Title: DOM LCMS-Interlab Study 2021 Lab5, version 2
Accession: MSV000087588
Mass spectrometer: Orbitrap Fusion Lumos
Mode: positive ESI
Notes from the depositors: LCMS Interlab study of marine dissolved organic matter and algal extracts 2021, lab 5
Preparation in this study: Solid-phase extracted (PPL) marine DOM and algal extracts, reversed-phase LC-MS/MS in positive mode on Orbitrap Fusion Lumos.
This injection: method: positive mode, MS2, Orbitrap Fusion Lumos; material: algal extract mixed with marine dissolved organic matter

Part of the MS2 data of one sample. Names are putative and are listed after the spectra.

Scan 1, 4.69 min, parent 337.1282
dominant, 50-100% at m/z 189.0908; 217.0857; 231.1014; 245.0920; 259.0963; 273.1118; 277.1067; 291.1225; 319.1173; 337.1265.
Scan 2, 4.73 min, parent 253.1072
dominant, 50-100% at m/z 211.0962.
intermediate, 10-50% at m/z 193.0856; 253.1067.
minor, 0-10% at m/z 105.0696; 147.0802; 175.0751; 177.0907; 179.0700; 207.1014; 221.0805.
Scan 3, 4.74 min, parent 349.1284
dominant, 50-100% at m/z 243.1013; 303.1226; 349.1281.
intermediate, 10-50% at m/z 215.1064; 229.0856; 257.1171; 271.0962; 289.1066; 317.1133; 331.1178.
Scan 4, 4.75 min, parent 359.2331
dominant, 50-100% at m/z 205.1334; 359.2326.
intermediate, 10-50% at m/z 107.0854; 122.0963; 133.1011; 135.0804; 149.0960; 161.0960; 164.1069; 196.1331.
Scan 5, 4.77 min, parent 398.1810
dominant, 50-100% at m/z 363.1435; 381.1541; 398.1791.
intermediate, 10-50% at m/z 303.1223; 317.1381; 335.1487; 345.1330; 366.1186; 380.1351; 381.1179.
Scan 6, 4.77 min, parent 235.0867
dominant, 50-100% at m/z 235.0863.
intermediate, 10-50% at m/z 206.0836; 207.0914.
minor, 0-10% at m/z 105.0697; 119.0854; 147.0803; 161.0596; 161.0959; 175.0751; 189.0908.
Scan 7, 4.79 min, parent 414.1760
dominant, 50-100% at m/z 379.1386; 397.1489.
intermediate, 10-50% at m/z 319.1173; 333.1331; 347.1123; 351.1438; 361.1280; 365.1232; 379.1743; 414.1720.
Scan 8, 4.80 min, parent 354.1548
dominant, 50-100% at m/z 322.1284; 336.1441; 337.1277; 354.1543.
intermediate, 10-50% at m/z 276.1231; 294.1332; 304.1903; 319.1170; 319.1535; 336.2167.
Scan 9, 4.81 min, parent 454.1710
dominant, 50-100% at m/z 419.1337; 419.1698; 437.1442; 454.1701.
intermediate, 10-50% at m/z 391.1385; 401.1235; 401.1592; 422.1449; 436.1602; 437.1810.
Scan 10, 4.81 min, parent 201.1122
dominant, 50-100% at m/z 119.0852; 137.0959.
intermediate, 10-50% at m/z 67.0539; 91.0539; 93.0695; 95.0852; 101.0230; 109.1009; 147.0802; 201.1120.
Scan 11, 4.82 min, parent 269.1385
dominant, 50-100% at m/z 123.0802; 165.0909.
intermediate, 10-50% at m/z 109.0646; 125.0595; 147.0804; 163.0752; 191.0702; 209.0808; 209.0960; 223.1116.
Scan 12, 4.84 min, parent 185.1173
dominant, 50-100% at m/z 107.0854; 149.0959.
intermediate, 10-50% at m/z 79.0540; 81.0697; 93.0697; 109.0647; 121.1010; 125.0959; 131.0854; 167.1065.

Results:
1 (337.1282): Ion formula C17H21O7+; adduct and structure open. (p = 0.99).
Annotated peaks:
189.0908 C12H13O2+
217.0857 C13H13O3+
231.1014 C14H15O3+
259.0963 C15H15O4+
273.1118 C16H17O4+
277.1067 C15H17O5+
291.1225 C16H19O5+
319.1173 C17H19O6+
337.1265 C17H21O7+ precursor
2 (253.1072): Ion formula C13H17O5+; adduct and structure open.
Annotated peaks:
105.0696 C8H9+
147.0802 C10H11O+
175.0751 C11H11O2+
177.0907 C11H13O2+
179.0700 C10H11O3+
193.0856 C11H13O3+
207.1014 C12H15O3+
211.0962 C11H15O4+
221.0805 C12H13O4+
253.1067 C13H17O5+ precursor
3 (349.1284): Ion formula C18H21O7+; adduct and structure open. Possibly formed in the source.
Annotated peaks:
215.1064 C14H15O2+
229.0856 C14H13O3+
243.1013 C15H15O3+
257.1171 C16H17O3+
271.0962 C16H15O4+
289.1066 C16H17O5+
303.1226 C17H19O5+
331.1178 C18H19O6+
349.1281 C18H21O7+ precursor
4 (359.2331): Ion formula C21H31N2O3+; adduct and structure open. (p = 0.93).
Annotated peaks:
107.0854 C8H11+
122.0963 C8H12N+
133.1011 C10H13+
135.0804 C9H11O+
149.0960 C10H13O+
161.0960 C11H13O+
164.1069 C10H14NO+
196.1331 C11H18NO2+
205.1334 C12H17N2O+
359.2326 C21H31N2O3+ precursor
5 (398.1810): Ion formula C19H28NO8+; adduct and structure open. (p = 1.00).
Annotated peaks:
303.1223 C17H19O5+
317.1381 C18H21O5+
335.1487 C18H23O6+
345.1330 C19H21O6+
363.1435 C19H23O7+
381.1541 C19H25O8+
398.1791 C19H28NO8+ precursor
6 (235.0867): C15H11N2O+; most likely C15H10N2O as [M+H]+. No structure assigned.
Annotated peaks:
206.0836 C14H10N2+•
207.0914 C14H11N2+
235.0863 C15H11N2O+ precursor
7 (414.1760): Ion formula C19H28NO9+; adduct and structure open.
Annotated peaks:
319.1173 C17H19O6+
333.1331 C18H21O6+
347.1123 C18H19O7+
351.1438 C18H23O7+
361.1280 C19H21O7+
365.1232 C18H21O8+
379.1386 C19H23O8+
397.1489 C19H25O9+
414.1720 C19H28NO9+ precursor
8 (354.1548): Ion formula C17H24NO7+; adduct and structure open.
Annotated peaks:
276.1231 C15H18NO4+
294.1332 C15H20NO5+
319.1170 C17H19O6+
322.1284 C16H20NO6+
336.1441 C17H22NO6+
337.1277 C17H21O7+
354.1543 C17H24NO7+ precursor
9 (454.1710): Ion formula C21H28NO10+; adduct and structure open. (p = 0.92).
Annotated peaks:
391.1385 C20H23O8+
401.1235 C21H21O8+
419.1337 C21H23O9+
422.1449 C20H24NO9+
436.1602 C21H26NO9+
437.1442 C21H25O10+
454.1701 C21H28NO10+ precursor
10 (201.1122): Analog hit: Azelaic acid | O=C(O)CCCCCCCC(=O)O | [M+H]+ | delta +12.0000 | +C. Formula C10H16O4, [M+H]+. The link is tentative.
Annotated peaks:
67.0539 C5H7+
91.0539 C7H7+
93.0695 C7H9+
95.0852 C7H11+
109.1009 C8H13+
119.0852 C9H11+
137.0959 C9H13O+
147.0802 C10H11O+
201.1120 C10H17O4+ precursor
11 (269.1385): Ion formula C14H21O5+; adduct and structure open. (p = 1.00).
Annotated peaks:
109.0646 C7H9O+
123.0802 C8H11O+
125.0595 C7H9O2+
147.0804 C10H11O+
163.0752 C10H11O2+
165.0909 C10H13O2+
191.0702 C11H11O3+
209.0808 C11H13O4+
12 (185.1173): Ion formula C10H17O3+; adduct and structure open.
Annotated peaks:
79.0540 C6H7+
81.0697 C6H9+
93.0697 C7H9+
107.0854 C8H11+
109.0647 C7H9O+
121.1010 C9H13+
125.0959 C8H13O+
131.0854 C10H11+
149.0959 C10H13O+
167.1065 C10H15O2+
